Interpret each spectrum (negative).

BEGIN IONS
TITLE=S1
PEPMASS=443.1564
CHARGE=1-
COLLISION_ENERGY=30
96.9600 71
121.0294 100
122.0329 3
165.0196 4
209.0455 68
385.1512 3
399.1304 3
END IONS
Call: C20H27O11-; most likely C20H28O11 as [M-H]-. No structure assigned. tR 8.8 min.
Candidates for C20H28O11 [M-H]-, with the chance of each: O=C(O)COCCOCCOCCOCCOC(=O)c1ccc(C(=O)OCCO)cc1 (in silico), p=0.15; other, p=0.85
Peak assignments: 209.0455 C10H9O5-; 121.0294 C7H5O2-

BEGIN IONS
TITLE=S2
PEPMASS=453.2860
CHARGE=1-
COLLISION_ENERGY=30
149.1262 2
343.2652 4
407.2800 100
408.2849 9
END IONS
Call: Composition C25H41O7-; not identified further. Class: Steroids and steroid derivatives. tR 9.2 min.
Peak assignments: 407.2800 C24H39O5- (loss of CH2O2)

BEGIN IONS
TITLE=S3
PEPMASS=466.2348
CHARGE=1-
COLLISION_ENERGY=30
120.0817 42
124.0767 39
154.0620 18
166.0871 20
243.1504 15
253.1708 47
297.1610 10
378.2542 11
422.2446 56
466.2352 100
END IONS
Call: C26H32N3O5-; most likely C26H33N3O5 as [M-H]-. No structure assigned. tR 8.8 min.
Peak assignments: 466.2352 precursor; 422.2446 C25H32N3O3- (loss of CO2); 378.2542 C24H32N3O- (loss of C2O4); 297.1610 C18H21N2O2-; 253.1708 C17H21N2-; 243.1504 C15H19N2O-; 166.0871 C9H12NO2-; 154.0620 C6H8N3O2-; 124.0767 C7H10NO-; 120.0817 C8H10N-

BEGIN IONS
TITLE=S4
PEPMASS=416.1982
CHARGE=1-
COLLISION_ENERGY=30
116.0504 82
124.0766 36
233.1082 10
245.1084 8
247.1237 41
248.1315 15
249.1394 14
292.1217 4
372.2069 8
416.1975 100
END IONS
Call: C25H26N3O3-; most likely C25H27N3O3 as [M-H]-. No structure assigned. tR 9.0 min.
Peak assignments: 416.1975 precursor; 372.2069 C24H26N3O- (loss of CO2); 249.1394 C17H17N2-; 248.1315 C17H16N2-•; 247.1237 C17H15N2-; 245.1084 C17H13N2-; 233.1082 C16H13N2-; 124.0766 C7H10NO-; 116.0504 C8H6N-

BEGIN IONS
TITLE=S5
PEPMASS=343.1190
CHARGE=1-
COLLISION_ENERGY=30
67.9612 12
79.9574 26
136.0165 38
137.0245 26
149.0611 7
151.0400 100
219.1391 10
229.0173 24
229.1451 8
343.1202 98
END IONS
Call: Composition C19H19O6-; not identified further. tR 8.6 min.
Peak assignments: 343.1202 precursor; 151.0400 C8H7O3-; 149.0611 C9H9O2-; 137.0245 C7H5O3-; 136.0165 C7H4O3-•

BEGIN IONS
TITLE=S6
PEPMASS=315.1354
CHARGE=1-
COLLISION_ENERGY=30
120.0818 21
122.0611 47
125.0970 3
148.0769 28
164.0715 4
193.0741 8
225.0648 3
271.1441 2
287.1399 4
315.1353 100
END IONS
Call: C17H19N2O4-; most likely C17H20N2O4 as [M-H]-. No structure assigned. tR 8.9 min.
Peak assignments: 315.1353 precursor; 287.1399 C16H19N2O3- (loss of CO); 271.1441 C16H19N2O2- (loss of CO2); 193.0741 C10H11NO3-•; 164.0715 C9H10NO2-; 148.0769 C9H10NO-; 125.0970 C8H13O-; 122.0611 C7H8NO-; 120.0818 C8H10N-

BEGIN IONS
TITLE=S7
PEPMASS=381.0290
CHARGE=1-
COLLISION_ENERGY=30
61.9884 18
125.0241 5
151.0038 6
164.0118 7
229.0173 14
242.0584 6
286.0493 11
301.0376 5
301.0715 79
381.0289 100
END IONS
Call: Composition C16H13O9S-; not identified further. Class: Flavonoids. tR 8.7 min.
Peak assignments: 381.0289 precursor; 301.0715 C16H13O6- (loss of SO3); 229.0173 C9H9O5S-; 125.0241 C6H5O3-

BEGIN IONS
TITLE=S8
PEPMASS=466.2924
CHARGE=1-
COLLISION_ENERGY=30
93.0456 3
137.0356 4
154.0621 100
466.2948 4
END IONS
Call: Best ion formula, uncertain: C24H40N3O6-. tR 9.2 min.
Peak assignments: 466.2948 precursor; 154.0621 C6H8N3O2-; 137.0356 C6H5N2O2-

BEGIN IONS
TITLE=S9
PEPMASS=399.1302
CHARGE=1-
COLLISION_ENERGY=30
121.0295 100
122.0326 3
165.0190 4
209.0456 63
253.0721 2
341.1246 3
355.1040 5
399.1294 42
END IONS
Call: C18H23O10-; most likely C18H24O10 as [M-H]-. No structure assigned. Class: Benzene and substituted derivatives. tR 8.6 min.
Candidates for C18H24O10 [M-H]-, with the chance of each: O=C(O)COCCOCCOCCOC(=O)c1ccc(C(=O)OCCO)cc1 (in silico), p=0.17; other, p=0.83
Peak assignments: 399.1294 precursor; 355.1040 C16H19O9- (loss of C2H4O); 209.0456 C10H9O5-; 165.0190 C8H5O4-; 121.0295 C7H5O2-

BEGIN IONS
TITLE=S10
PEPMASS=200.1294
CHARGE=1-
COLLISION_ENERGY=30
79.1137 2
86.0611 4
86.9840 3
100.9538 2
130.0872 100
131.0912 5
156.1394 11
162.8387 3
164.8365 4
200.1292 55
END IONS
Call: C10H18NO3-; most likely C10H19NO3 as [M-H]-. No structure assigned. Class: Carboxylic acids and derivatives. tR 8.7 min.
Candidates for C10H19NO3 [M-H]-, with the chance of each: C4:0 N-Acyl Leucine, CCCC(=O)NC(CC(C)C)C(=O)O, p=0.18; N-butyryl-isoleucine, CCCC(=O)NC(C(=O)O)C(C)CC, p=0.03; other, p=0.79
Peak assignments: 200.1292 precursor; 156.1394 C9H18NO- (loss of CO2); 130.0872 C6H12NO2- (loss of C4H6O)

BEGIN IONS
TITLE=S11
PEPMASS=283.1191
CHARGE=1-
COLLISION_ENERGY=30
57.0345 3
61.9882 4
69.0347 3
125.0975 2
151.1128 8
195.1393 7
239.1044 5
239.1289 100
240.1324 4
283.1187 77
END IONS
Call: C14H19O6-; most likely C14H20O6 as [M-H]-. No structure assigned. tR 8.9 min.
Candidates for C14H20O6 [M-H]-, with the chance of each: Cc1c(CCCC(C)O)oc(CCC(=O)O)c1C(=O)O, p=0.19; CC1OC1C1(C(=O)O)CCCCC1(C(=O)O)C1OC1C, p=0.05; other, p=0.76
Peak assignments: 283.1187 precursor; 239.1289 C13H19O4- (loss of CO2); 195.1393 C12H19O2- (loss of C2O4); 151.1128 C10H15O-

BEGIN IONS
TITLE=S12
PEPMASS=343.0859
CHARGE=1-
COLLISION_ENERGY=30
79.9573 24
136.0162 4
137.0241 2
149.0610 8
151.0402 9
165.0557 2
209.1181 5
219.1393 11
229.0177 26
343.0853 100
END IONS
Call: C15H19O7S-; most likely C15H20O7S as [M-H]-. No structure assigned. tR 8.7 min.
Candidates for C15H20O7S [M-H]-, with the chance of each: gamma-CEHC sulfate, Cc1c(OS(=O)(=O)O)cc2c(c1C)OC(C)(CCC(=O)O)CC2, p=0.21; other, p=0.79
Peak assignments: 343.0853 precursor; 229.0177 C9H9O5S-; 219.1393 C14H19O2-; 209.1181 C12H17O3-; 165.0557 C9H9O3-; 151.0402 C8H7O3-; 149.0610 C9H9O2-; 137.0241 C7H5O3-; 136.0162 C7H4O3-•

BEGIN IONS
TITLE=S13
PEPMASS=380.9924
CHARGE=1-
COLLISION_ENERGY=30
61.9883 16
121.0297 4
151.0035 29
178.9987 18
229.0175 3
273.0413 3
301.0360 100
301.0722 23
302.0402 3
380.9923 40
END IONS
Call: Composition C15H9O10S-; not identified further. Class: Flavonoids. tR 9.0 min.
Peak assignments: 380.9923 precursor; 301.0360 C15H9O7- (loss of SO3); 121.0297 C7H5O2-

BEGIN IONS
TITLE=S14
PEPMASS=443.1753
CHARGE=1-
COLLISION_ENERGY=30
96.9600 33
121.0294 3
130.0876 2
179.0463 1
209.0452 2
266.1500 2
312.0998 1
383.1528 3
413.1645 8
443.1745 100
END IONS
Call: C21H31O8S-; most likely C21H32O8S as [M-H]-. No structure assigned. Class: Steroids and steroid derivatives. tR 8.6 min.
Candidates for C21H32O8S [M-H]-, with the chance of each: CC12CCC(OS(=O)(=O)O)CC1=CCC1C2C(O)CC2(C)C1CCC2(O)C(=O)CO (in silico), p=0.13; other, p=0.87
Peak assignments: 443.1745 precursor; 413.1645 C20H29O7S- (loss of CH2O); 383.1528 C19H27O6S- (loss of C2H4O2); 209.0452 C10H9O5-; 121.0294 C7H5O2-; 96.9600 HO4S-

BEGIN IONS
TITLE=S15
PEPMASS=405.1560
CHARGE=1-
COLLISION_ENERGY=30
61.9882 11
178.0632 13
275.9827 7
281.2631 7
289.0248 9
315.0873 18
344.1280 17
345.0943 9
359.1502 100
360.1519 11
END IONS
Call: Composition C21H25O8-; not identified further. tR 9.1 min.
Peak assignments: 359.1502 C20H23O6- (loss of CH2O2); 315.0873 C17H15O6- (loss of C4H10O2); 178.0632 C10H10O3-•

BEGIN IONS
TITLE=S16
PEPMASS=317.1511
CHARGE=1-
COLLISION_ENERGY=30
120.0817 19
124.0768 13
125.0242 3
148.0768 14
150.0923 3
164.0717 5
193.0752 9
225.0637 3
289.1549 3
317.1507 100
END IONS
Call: Best ion formula, uncertain: C17H21N2O4-. tR 8.7 min.
Peak assignments: 317.1507 precursor; 289.1549 C16H21N2O3- (loss of CO); 193.0752 C10H11NO3-•; 164.0717 C9H10NO2-; 150.0923 C9H12NO-; 148.0768 C9H10NO-; 125.0242 C6H5O3-; 124.0768 C7H10NO-; 120.0817 C8H10N-

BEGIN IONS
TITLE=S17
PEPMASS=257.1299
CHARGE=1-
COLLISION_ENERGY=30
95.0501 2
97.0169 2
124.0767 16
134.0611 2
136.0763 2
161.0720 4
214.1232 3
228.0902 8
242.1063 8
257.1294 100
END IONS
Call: C15H17N2O2-; most likely C15H18N2O2 as [M-H]-. No structure assigned. tR 8.8 min.
Peak assignments: 257.1294 precursor; 242.1063 C14H14N2O2-•; 228.0902 C13H12N2O2-•; 214.1232 C14H16NO- (loss of HNCO); 161.0720 C9H9N2O- (loss of C6H8O); 136.0763 C8H10NO-; 134.0611 C8H8NO-; 124.0767 C7H10NO-; 97.0169 C4H3NO2-•; 95.0501 C6H7O-

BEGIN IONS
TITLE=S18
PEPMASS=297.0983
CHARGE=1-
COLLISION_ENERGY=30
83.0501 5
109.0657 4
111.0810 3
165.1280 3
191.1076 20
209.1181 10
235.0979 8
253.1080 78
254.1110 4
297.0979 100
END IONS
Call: C14H17O7-; most likely C14H18O7 as [M-H]-. No structure assigned. tR 8.9 min.
Peak assignments: 297.0979 precursor; 253.1080 C13H17O5- (loss of CO2); 235.0979 C13H15O4- (loss of CH2O3); 209.1181 C12H17O3- (loss of C2O4); 191.1076 C12H15O2-; 109.0657 C7H9O-; 83.0501 C5H7O-

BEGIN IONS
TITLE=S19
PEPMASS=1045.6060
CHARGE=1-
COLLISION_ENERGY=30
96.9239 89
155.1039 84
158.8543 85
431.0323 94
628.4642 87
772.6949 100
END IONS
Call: Not annotated. tR 8.7 min.

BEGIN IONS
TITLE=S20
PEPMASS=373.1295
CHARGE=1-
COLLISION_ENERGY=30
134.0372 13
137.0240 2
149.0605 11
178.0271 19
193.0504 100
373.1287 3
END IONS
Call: C20H21O7-; most likely C20H22O7 as [M-H]-. No structure assigned. Class: Cinnamic acids and derivatives. tR 9.2 min.
Peak assignments: 373.1287 precursor; 193.0504 C10H9O4-; 178.0271 C9H6O4-•; 149.0605 C9H9O2-; 134.0372 C8H6O2-•

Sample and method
Instrument: Thermo Scientific Q Exactive Plus
